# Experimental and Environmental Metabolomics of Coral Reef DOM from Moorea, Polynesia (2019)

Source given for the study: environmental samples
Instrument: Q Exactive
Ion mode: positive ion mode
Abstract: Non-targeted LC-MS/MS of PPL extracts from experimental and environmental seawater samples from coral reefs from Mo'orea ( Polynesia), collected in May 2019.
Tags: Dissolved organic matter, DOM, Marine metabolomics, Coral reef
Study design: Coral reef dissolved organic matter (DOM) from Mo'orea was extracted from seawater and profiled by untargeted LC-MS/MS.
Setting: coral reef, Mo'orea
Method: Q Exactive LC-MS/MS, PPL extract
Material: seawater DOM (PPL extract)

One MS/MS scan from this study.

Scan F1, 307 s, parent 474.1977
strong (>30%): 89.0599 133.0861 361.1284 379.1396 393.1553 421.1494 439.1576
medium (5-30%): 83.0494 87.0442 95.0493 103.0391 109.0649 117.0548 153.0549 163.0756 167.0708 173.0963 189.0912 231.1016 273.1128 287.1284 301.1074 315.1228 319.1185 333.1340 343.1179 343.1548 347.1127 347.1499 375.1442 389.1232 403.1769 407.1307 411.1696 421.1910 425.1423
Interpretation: Likely formula C21H28O11 ([M+NH4]+, ion C21H32NO11+).
Peak formulas, by exact mass: 83.0494 C5H7O+; 87.0442 C4H7O2+; 89.0599 C4H9O2+; 95.0493 C6H7O+; 103.0391 C4H7O3+; 109.0649 C7H9O+; 117.0548 C5H9O3+; 133.0861 C6H13O3+; 153.0549 C8H9O3+; 163.0756 C10H11O2+; 167.0708 C9H11O3+; 173.0963 C12H13O+; 189.0912 C12H13O2+; 231.1016 C14H15O3+; 315.1228 C18H19O5+; 333.1340 C18H21O6+; 343.1179 C19H19O6+; 343.1548 C20H23O5+; 347.1127 C18H19O7+; 347.1499 C19H23O6+; 361.1284 C19H21O7+; 375.1442 C20H23O7+ (CH9NO4 lost); 379.1396 C19H23O8+ (C2H9NO3 lost); 389.1232 C20H21O8+ (CH11NO3 lost); 393.1553 C20H25O8+ (CH7NO3 lost); 421.1494 C21H25O9+ (2 H2O + NH3 lost)
